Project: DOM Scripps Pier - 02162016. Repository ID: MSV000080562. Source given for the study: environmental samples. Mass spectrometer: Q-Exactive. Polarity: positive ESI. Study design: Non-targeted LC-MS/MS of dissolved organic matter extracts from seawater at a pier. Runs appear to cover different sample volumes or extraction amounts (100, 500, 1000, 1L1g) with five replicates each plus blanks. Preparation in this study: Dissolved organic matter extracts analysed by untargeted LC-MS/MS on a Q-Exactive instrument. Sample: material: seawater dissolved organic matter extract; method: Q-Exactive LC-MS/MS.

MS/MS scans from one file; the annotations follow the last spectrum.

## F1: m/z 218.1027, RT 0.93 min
84.0446 <70> <C4H6NO+ (C5H10O4 lost)>
85.0285 <54> <C4H5O2+ (C5H11NO3 lost)>
96.0445 <96> <C5H6NO+ (C4H10O4 lost)>
97.0287 <29>
98.0602 <80> <C5H8NO+ (C4H8O4 lost)>
99.0441 <46> <C5H7O2+ (C4H9NO3 lost)>
111.0443 <26>
118.0500 <34>
126.0551 <165> <C6H8NO2+ (C3H8O3 lost)>
138.0551 <1000> <C7H8NO2+ (C2H8O3 lost)>
140.0708 <48> <C7H10NO2+ (C2H6O3 lost)>
141.0549 <69> <C7H9O3+ (C2H7NO2 lost)>
158.0814 <65> <C7H12NO3+ (C2H4O2 lost)>
168.0657 <162> <C8H10NO3+ (CH6O2 lost)>
174.0550 <27>
182.0815 <30>
200.0919 <44> <C9H14NO4+ (H2O lost)>
218.0994 <106>
## F2: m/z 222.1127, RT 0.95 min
86.0603 <18> <C4H8NO+ (C8H8O2 lost)>
88.0759 <27> <C4H10NO+ (C8H6O2 lost)>
100.0759 <16> <C5H10NO+ (C7H6O2 lost)>
112.0760 <25> <C6H10NO+ (C6H6O2 lost)>
118.0864 <57> <C5H12NO2+ (C7H4O lost)>
119.0493 <19> <C8H7O+ (C4H9NO2 lost)>
132.0658 <39> <C5H10NO3+ (C7H6 lost)>
146.0812 <21> <C6H12NO3+ (C6H4 lost)>
162.0916 <27> <C10H12NO+ (C2H4O2 lost)>
172.0971 <35> <C8H14NO3+ (C4H2 lost)>
176.1065 <21> <C11H14NO+ (CH2O2 lost)>
178.0861 <19> <C10H12NO2+ (C2H4O lost)>
178.1223 <26> <C11H16NO+ (CO2 lost)>
190.1080 <38>
204.0645 <24>
204.1022 <61> <C12H14NO2+ (H2O lost)>
204.1228 <23>
222.1128 <1000> <C12H16NO3+ (precursor)>
## F3: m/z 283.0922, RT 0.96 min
111.0443 <123> <C6H7O2+ (C6H8N2O4 lost)>
175.0869 <83> <C10H11N2O+ (C2H4O5 lost)>
178.0863 <42> <C10H12NO2+ (C2H3NO4 lost)>
193.0977 <96> <C10H13N2O2+ (C2H2O4 lost)>
209.0924 <44> <C10H13N2O3+ (C2H2O3 lost)>
219.0784 <119>
219.1132 <38>
220.0614 <40> <C11H10NO4+ (CH5NO2 lost)>
221.0931 <70> <C11H13N2O3+ (CH2O3 lost)>
225.0954 <54>
237.0880 <188> <C11H13N2O4+ (CH2O2 lost)>
237.1309 <180>
239.1033 <54> <C11H15N2O4+ (CO2 lost)>
247.0720 <157> <C12H11N2O4+ (2 H2O lost)>
247.1072 <49>
265.0820 <749> <C12H13N2O5+ (H2O lost)>
265.1183 <180>
283.0931 <1000> <C12H15N2O6+ (precursor)>
## F4: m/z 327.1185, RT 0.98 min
97.0285 <70> <C5H5O2+>
111.0442 <71> <C6H7O2+>
220.0974 <44> <C12H14NO3+ (C2H5NO4 lost)>
249.0865 <43> <C12H13N2O4+ (C2H6O3 lost)>
253.0830 <87> <C11H13N2O5+ (C3H6O2 lost)>
263.1018 <102>
264.0865 <62> <C13H14NO5+ (CH5NO2 lost)>
265.1186 <64> <C13H17N2O4+ (CH2O3 lost)>
266.1021 <44> <C13H16NO5+ (CH3NO2 lost)>
267.0972 <52> <C12H15N2O5+ (C2H4O2 lost)>
281.1125 <114> <C13H17N2O5+ (CH2O2 lost)>
291.0961 <123>
292.0824 <55> <C14H14NO6+ (H2O + NH3 lost)>
309.0704 <78>
309.1080 <347> <C14H17N2O6+ (H2O lost)>
309.1456 <74>
310.0922 <103> <C14H16NO7+ (NH3 lost)>
327.1197 <1000> <C14H19N2O7+ (precursor)>
## F5: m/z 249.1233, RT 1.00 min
83.0493 <17> <C5H7O+ (C8H10N2O2 lost)>
99.0443 <14> <C5H7O2+ (C8H10N2O lost)>
111.0440 <14> <C6H7O2+ (C7H10N2O lost)>
158.0959 <20> <C11H12N+ (C2H5NO3 lost)>
161.0958 <31> <C11H13O+ (C2H4N2O2 lost)>
178.0853 <20>
187.1233 <62> <C12H15N2+ (CH2O3 lost)>
202.0864 <20> <C12H12NO2+ (CH5NO lost)>
203.0824 <14> <C11H11N2O2+ (C2H6O lost)>
203.1184 <16> <C12H15N2O+ (CH2O2 lost)>
204.0993 <20>
205.0977 <16> <C11H13N2O2+ (C2H4O lost)>
205.1327 <42>
231.0768 <29>
231.1133 <64> <C13H15N2O2+ (H2O lost)>
232.0968 <33> <C13H14NO3+ (NH3 lost)>
232.1338 <16>
249.1242 <1000> <C13H17N2O3+ (precursor)>

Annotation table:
F1 (218.1027): Composition C9H16NO5+; not identified further.
F2 (222.1127): Composition C12H16NO3+; not identified further.
F3 (283.0922): C12H15N2O6+; most likely C12H14N2O6 as [M+H]+. No structure assigned.
F4 (327.1185): Composition C14H19N2O7+; not identified further.
F5 (249.1233): Composition C13H17N2O3+; not identified further.
